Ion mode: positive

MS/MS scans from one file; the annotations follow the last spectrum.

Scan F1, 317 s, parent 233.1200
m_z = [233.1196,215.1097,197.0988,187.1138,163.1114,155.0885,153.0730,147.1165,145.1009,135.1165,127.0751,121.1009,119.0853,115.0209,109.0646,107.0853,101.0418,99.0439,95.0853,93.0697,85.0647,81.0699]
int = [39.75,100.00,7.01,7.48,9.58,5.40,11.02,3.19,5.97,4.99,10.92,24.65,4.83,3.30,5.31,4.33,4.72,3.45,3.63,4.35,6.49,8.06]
assignment = ["C11H21O3S+ precursor","C11H19O2S+ (H2O lost)","C11H17OS+ (2 H2O lost)","C10H19OS+ (CH2O2 lost)","C11H15O+ (H6O2S lost)","C9H15S+ (C2H6O3 lost)","C9H13S+ (C2H8O3 lost)","","","C10H15+ (CH6O3S lost)","C7H11O2+","","C9H11+","","C7H9O+","C8H11+","C5H9S+","","","C7H9+","C5H9O+","C6H9+"]
Scan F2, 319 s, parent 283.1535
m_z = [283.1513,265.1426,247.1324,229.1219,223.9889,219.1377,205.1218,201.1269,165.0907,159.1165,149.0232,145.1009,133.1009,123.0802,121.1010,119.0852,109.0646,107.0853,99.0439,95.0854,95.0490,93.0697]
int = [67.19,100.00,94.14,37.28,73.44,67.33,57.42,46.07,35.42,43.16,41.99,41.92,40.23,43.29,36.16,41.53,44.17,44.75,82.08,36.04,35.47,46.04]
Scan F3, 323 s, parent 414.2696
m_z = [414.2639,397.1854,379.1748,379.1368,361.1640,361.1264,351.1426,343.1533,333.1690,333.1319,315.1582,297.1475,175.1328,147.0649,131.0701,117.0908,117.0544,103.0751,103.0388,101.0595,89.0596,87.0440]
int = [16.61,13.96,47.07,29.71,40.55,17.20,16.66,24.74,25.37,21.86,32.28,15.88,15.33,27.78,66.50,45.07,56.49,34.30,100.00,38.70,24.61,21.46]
assignment = ["C18H40NO9+ precursor","","","","","","","","","","","","C9H19O3+","C6H11O4+","C6H11O3+","C6H13O2+","C5H9O3+","C5H11O2+","C4H7O3+","C5H9O2+","C4H9O2+","C4H7O2+"]
Scan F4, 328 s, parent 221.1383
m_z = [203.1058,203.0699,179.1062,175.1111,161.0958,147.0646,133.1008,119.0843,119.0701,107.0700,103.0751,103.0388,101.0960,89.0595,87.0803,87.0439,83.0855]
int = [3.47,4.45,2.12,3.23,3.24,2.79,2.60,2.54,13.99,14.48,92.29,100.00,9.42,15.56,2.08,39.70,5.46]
assignment = ["","","","","","","","","C5H11O3+","C4H11O3+","C5H11O2+","C4H7O3+","C6H13O+","C4H9O2+","","C4H7O2+","C6H11+"]
Scan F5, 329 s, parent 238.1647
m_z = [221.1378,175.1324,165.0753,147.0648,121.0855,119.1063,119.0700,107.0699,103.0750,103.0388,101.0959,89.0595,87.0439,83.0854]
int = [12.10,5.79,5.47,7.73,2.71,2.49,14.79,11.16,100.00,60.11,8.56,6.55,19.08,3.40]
assignment = ["C10H21O5+ (NH3 lost)","C9H19O3+ (CH5NO2 lost)","C6H13O5+ (C4H11N lost)","","","","C5H11O3+","C4H11O3+","C5H11O2+","C4H7O3+","C6H13O+","C4H9O2+","C4H7O2+",""]
Scan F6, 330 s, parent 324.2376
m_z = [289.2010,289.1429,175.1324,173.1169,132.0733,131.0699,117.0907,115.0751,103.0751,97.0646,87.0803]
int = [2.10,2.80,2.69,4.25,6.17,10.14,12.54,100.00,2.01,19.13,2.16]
assignment = ["","","","C9H17O3+","","C6H11O3+","C6H13O2+","C6H11O2+","","C6H9O+",""]
Scan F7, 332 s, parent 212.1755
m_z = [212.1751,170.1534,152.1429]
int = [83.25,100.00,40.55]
assignment = ["C11H22N3O+ precursor","C10H20NO+ (CH2N2 lost)","C10H18N+ (CH4N2O lost)"]
Scan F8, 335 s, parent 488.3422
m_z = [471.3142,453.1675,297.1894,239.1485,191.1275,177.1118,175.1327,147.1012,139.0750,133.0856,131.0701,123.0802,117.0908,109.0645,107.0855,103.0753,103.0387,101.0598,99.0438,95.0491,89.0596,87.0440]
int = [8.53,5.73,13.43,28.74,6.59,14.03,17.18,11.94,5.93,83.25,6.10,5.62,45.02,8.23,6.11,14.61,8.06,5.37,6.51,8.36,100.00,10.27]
assignment = ["C22H47O10+ (NH3 lost)","","C13H29O7+","C10H23O6+","C9H19O4+","C8H17O4+","C9H19O3+","C7H15O3+","C8H11O2+","","C6H11O3+","C8H11O+","C6H13O2+","C7H9O+","C8H11+","C5H11O2+","C4H7O3+","C5H9O2+","C5H7O2+","C6H7O+","C4H9O2+","C4H7O2+"]
Scan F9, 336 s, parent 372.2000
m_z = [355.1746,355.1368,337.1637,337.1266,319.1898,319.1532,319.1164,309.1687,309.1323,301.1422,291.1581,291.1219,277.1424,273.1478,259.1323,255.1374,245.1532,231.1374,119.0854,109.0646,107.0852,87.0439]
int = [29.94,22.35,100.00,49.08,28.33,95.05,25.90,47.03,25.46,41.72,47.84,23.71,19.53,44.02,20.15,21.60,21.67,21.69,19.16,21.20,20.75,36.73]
assignment = ["C18H27O7+ (NH3 lost)","","C18H25O6+ (H2O + NH3 lost)","","","C18H23O5+ (2 H2O + NH3 lost)","","C17H25O5+ (CH5NO2 lost)","C16H21O6+ (C2H9NO lost)","C18H21O4+ (H9NO3 lost)","C17H23O4+ (CH7NO3 lost)","C16H19O5+ (C2H11NO2 lost)","C16H21O4+ (C2H9NO3 lost)","C17H21O3+ (CH9NO4 lost)","C16H19O3+","C17H19O2+","C16H21O2+","C15H19O2+","C9H11+","C7H9O+","C8H11+","C4H7O2+"]
Scan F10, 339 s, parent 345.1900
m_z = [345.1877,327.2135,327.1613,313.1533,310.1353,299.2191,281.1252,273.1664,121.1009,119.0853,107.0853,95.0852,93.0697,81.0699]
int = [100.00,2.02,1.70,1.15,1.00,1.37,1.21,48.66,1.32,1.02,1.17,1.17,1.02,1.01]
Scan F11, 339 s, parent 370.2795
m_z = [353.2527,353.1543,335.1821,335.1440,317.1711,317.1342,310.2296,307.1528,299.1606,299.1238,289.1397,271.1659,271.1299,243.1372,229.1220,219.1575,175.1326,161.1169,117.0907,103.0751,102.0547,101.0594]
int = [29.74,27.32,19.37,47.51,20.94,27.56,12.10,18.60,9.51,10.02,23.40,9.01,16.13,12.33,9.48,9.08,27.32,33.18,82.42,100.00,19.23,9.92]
assignment = ["C17H37O7+ (NH3 lost)","","","","","","","","","","","","","","","","C9H19O3+","C8H17O3+","C6H13O2+","C5H11O2+","","C5H9O2+"]
Scan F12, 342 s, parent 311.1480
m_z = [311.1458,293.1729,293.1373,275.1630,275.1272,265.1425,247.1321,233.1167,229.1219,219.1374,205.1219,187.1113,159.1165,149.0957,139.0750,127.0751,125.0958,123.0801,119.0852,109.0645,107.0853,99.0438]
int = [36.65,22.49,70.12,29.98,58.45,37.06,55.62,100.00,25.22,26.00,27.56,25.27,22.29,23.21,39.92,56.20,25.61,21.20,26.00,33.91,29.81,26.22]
assignment = ["C16H23O6+ precursor","","C16H21O5+ (H2O lost)","","C16H19O4+ (2 H2O lost)","C15H21O4+ (CH2O2 lost)","C15H19O3+ (CH2O2 + H2O lost)","C14H17O3+ (C2H6O3 lost)","C15H17O2+ (CH6O4 lost)","C14H19O2+ (C2H4O4 lost)","C13H17O2+","C13H15O+","","C10H13O+","C8H11O2+","C7H11O2+","C8H13O+","C8H11O+","C9H11+","C7H9O+","C8H11+","C5H7O2+"]
Scan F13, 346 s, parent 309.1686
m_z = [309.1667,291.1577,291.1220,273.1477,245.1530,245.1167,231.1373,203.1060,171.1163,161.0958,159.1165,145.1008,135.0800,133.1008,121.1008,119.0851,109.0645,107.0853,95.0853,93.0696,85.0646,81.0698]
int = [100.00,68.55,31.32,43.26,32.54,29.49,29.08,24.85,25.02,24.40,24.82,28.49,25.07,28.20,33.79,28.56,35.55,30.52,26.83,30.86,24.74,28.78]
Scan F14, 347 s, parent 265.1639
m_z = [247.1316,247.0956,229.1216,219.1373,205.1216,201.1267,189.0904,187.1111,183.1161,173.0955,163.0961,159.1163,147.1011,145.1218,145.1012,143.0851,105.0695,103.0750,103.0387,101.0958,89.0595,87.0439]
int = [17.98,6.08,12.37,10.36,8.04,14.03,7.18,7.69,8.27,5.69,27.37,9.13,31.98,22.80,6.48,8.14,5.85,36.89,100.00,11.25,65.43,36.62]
assignment = ["","","","","","","","","","","C7H15O4+","","C7H15O3+","C8H17O2+","","C11H11+","C8H9+","C5H11O2+","C4H7O3+","C6H13O+","C4H9O2+","C4H7O2+"]
Scan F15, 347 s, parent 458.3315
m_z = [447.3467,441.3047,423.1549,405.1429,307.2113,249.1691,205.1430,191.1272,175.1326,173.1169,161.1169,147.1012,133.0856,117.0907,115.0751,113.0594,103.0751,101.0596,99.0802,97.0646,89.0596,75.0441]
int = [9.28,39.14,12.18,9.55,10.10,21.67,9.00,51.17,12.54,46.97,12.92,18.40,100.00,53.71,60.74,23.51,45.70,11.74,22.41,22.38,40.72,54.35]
assignment = ["","C21H45O9+ (NH3 lost)","","","","C12H25O5+","C10H21O4+","C9H19O4+","C9H19O3+","C9H17O3+","C8H17O3+","C7H15O3+","","C6H13O2+","C6H11O2+","C6H9O2+","C5H11O2+","C5H9O2+","C6H11O+","C6H9O+","C4H9O2+","C3H7O2+"]
Scan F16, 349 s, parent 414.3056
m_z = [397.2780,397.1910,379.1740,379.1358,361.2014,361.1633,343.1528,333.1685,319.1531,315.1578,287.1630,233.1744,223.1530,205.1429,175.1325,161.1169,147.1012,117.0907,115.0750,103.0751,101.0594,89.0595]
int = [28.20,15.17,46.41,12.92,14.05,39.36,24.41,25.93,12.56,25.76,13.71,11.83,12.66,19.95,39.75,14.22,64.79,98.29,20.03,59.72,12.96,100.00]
assignment = ["C19H41O8+ (NH3 lost)","","","","","","","","","","","","C10H23O5+","C10H21O4+","C9H19O3+","C8H17O3+","C7H15O3+","C6H13O2+","C6H11O2+","C5H11O2+","C5H9O2+","C4H9O2+"]
Scan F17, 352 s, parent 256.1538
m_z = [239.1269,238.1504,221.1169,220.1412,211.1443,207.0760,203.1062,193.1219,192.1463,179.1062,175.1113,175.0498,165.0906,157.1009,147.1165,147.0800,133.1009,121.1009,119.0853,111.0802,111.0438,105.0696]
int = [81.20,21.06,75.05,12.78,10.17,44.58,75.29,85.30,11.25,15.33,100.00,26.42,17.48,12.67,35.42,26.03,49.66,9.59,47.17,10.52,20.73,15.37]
assignment = ["C13H19O4+ (NH3 lost)","","C13H17O3+ (H2O + NH3 lost)","","","","C13H15O2+ (2 H2O + NH3 lost)","C12H17O2+ (CH5NO2 lost)","","C11H15O2+ (C2H7NO2 lost)","C12H15O+ (CH7NO3 lost)","","C10H13O2+ (C3H9NO2 lost)","C12H13+ (CH9NO4 lost)","C11H15+","C10H11O+","","","C9H11+","C7H11O+","C6H7O2+","C8H9+"]
Scan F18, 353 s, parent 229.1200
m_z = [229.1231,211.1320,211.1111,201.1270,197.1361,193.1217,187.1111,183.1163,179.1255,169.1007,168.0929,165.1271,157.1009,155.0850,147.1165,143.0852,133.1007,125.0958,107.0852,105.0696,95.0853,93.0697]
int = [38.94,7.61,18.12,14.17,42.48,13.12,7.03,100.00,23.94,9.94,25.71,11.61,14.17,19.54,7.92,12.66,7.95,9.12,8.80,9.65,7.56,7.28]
assignment = ["C15H17O2+ precursor","","C15H15O+ (H2O lost)","C14H17O+ (CO lost)","","","C13H15O+ (C2H2O lost)","C14H15+ (CH2O2 lost)","","C13H13+ (C2H4O2 lost)","C13H12+•","","C12H13+ (C3H4O2 lost)","C12H11+ (C3H6O2 lost)","C11H15+ (C4H2O2 lost)","C11H11+ (C4H6O2 lost)","","C8H13O+","C8H11+","C8H9+","C7H11+","C7H9+"]
Scan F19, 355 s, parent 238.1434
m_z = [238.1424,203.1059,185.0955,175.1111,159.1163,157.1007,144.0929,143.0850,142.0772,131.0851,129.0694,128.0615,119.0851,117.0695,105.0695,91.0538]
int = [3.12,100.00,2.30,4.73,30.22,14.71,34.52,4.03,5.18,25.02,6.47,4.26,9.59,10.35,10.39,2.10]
assignment = ["C13H20NO3+ precursor","C13H15O2+ (H2O + NH3 lost)","","C12H15O+ (CH5NO2 lost)","","C12H13+ (CH7NO3 lost)","C11H12+•","C11H11+ (C2H9NO3 lost)","","C10H11+","C10H9+","","C9H11+","C9H9+","C8H9+",""]
Scan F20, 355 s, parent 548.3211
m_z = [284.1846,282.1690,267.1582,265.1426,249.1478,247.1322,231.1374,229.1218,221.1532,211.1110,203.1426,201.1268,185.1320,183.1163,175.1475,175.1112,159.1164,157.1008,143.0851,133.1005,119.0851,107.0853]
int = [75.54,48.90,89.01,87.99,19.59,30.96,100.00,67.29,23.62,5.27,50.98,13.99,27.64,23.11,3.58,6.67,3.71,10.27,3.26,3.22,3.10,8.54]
assignment = ["C15H26NO4+","C15H24NO4+","C15H23O4+","C15H21O4+","C15H21O3+","C15H19O3+","C15H19O2+","C15H17O2+","C14H21O2+","C15H15O+","C14H19O+","C14H17O+","C14H17+","C14H15+","","C12H15O+","","C12H13+","","","","C8H11+"]
Scan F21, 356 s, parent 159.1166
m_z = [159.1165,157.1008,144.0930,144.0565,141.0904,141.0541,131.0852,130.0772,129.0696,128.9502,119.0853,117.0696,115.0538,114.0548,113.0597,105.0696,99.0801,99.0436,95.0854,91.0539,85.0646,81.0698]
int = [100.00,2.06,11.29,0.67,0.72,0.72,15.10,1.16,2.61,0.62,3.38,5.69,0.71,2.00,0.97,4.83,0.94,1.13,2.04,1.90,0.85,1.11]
assignment = ["","","C11H12+•","","","","C10H11+ (C2H4 lost)","","C10H9+ (C2H6 lost)","","C9H11+ (C3H4 lost)","C9H9+ (C3H6 lost)","C9H7+ (C3H8 lost)","","","C8H9+ (C4H6 lost)","","","C7H11+ (C5H4 lost)","C7H7+ (C5H8 lost)","","C6H9+ (C6H6 lost)"]
Scan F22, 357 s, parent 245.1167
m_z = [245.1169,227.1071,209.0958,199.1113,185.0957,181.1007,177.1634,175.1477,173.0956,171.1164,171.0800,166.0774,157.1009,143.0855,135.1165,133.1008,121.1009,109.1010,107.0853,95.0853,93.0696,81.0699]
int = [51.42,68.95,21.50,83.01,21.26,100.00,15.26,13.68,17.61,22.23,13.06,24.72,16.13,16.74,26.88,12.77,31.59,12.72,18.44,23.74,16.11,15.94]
assignment = ["C15H17O3+ precursor","C15H15O2+ (H2O lost)","C15H13O+ (2 H2O lost)","C14H15O+ (CH2O2 lost)","C13H13O+ (C2H4O2 lost)","C14H13+ (CH2O2 + H2O lost)","","","C12H13O+ (C3H4O2 lost)","C13H15+ (C2H2O3 lost)","C12H11O+ (C3H6O2 lost)","C13H10+•","C12H13+ (C3H4O3 lost)","C11H11+","","","","C8H13+","C8H11+","C7H11+","C7H9+","C6H9+"]
Scan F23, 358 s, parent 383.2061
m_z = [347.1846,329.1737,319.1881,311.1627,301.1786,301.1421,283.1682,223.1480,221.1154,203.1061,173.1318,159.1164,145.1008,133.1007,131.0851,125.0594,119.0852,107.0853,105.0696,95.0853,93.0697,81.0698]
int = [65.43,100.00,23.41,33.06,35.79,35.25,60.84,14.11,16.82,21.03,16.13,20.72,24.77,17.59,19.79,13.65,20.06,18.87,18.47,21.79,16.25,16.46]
assignment = ["C20H27O5+ (2 H2O lost)","C20H25O4+ (3 H2O lost)","","C20H23O3+ (H8O4 lost)","C19H25O3+ (CH6O4 lost)","C18H21O4+ (C2H10O3 lost)","C19H23O2+","C17H19+","","C13H15O2+","C13H17+","","","","C10H11+","C7H9O2+","C9H11+","C8H11+","C8H9+","C7H11+","C7H9+","C6H9+"]
Scan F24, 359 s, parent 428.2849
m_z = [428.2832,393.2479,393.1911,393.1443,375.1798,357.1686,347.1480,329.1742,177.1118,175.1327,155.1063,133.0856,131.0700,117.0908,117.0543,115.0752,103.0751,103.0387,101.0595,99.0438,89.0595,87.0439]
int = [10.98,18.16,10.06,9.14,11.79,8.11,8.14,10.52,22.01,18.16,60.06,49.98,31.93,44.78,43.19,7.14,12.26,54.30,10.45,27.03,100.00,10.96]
assignment = ["C19H42NO9+ precursor","C19H37O8+ (H2O + NH3 lost)","","","","","","","C8H17O4+","C9H19O3+","C9H15O2+","","C6H11O3+","C6H13O2+","C5H9O3+","C6H11O2+","C5H11O2+","C4H7O3+","C5H9O2+","C5H7O2+","C4H9O2+","C4H7O2+"]
Scan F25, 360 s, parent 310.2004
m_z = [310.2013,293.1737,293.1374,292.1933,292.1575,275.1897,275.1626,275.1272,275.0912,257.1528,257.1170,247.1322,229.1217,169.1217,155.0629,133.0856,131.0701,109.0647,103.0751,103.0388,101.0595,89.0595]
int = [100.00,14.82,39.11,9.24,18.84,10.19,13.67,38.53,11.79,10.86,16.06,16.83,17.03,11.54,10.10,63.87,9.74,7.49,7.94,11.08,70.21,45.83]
assignment = ["C17H28NO4+ precursor","C17H25O4+ (NH3 lost)","","","","","C17H23O3+ (H2O + NH3 lost)","","","C17H21O2+ (2 H2O + NH3 lost)","","C15H19O3+ (C2H9NO lost)","C15H17O2+ (C2H11NO2 lost)","C10H17O2+","","","C6H11O3+","C7H9O+","C5H11O2+","C4H7O3+","C5H9O2+",""]

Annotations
F1 (233.1200): Ion formula probably C11H21O3S+.
F2 (283.1535): Unknown.
F3 (414.2696): Likely formula C18H36O9 ([M+NH4]+, ion C18H40NO9+). Likely class: Carboxylic acids and derivatives. Estimated probability 0.94.
F4 (221.1383): Likely formula C10H20O5 ([M+H]+, ion C10H21O5+).
Ranked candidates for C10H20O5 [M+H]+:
  0.34 2-[2-(2-butoxyethoxy)ethoxy]acetic acid, CCCCOCCOCCOCC(=O)O
  0.66 something else
F5 (238.1647): Ion formula C10H24NO5+; adduct and structure open. Estimated probability 0.99.
F6 (324.2376): Likely formula C15H30O6 ([M+NH4]+, ion C15H34NO6+).
F7 (212.1755): Likely formula C11H21N3O ([M+H]+, ion C11H22N3O+).
F8 (488.3422): Likely formula C22H46O10 ([M+NH4]+, ion C22H50NO10+). Likely class: Organooxygen compounds.
Ranked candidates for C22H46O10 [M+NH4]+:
  0.16 CC(CO)OCC(C)OCC(C)OCC(C)OCCOCCOCCOCCOCCO (in silico)
  0.03 CC(O)COC(C)COC(C)COC(C)COCCOCCOCCOCCOCCO (in silico)
  0.81 something else
F9 (372.2000): Likely formula C18H26O7 ([M+NH4]+, ion C18H30NO7+).
F10 (345.1900): Not annotated.
F11 (370.2795): Likely formula C17H36O7 ([M+NH4]+, ion C17H40NO7+). Estimated probability 0.93.
F12 (311.1480): Ion formula C16H23O6+; adduct and structure open. Estimated probability 1.00.
F13 (309.1686): No annotation.
F14 (265.1639): Likely formula C12H24O6 ([M+H]+, ion C12H25O6+). Likely class: Carboxylic acids and derivatives. Estimated probability 0.99.
Ranked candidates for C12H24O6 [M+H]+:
  0.18 2-[2-[2-(2-butoxyethoxy)ethoxy]ethoxy]acetic acid, CCCCOCCOCCOCCOCC(=O)O
  0.82 something else
F15 (458.3315): Likely formula C21H44O9 ([M+NH4]+, ion C21H48NO9+).
F16 (414.3056): Likely formula C19H40O8 ([M+NH4]+, ion C19H44NO8+). Likely class: Organooxygen compounds.
Ranked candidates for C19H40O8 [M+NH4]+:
  0.10 OCCCOCCCOCCCOCCCOCCCOCCOCCO (in silico)
  0.90 something else
F17 (256.1538): Likely formula C13H18O4 ([M+NH4]+, ion C13H22NO4+).
F18 (229.1200): Ion formula C15H17O2+; adduct and structure open.
F19 (238.1434): Likely formula C13H16O3 ([M+NH4]+, ion C13H20NO3+). Estimated probability 0.98.
F20 (548.3211): Ion formula C30H46NO8+; adduct and structure open. Likely class: Prenol lipids. Estimated probability 0.96.
F21 (159.1166): Ion formula C12H15+; adduct and structure open. Estimated probability 1.00.
F22 (245.1167): Ion formula C15H17O3+; adduct and structure open.
F23 (383.2061): Ion formula C20H31O7+; adduct and structure open.
F24 (428.2849): Likely formula C19H38O9 ([M+NH4]+, ion C19H42NO9+).
F25 (310.2004): Likely formula C17H24O4 ([M+NH4]+, ion C17H28NO4+).
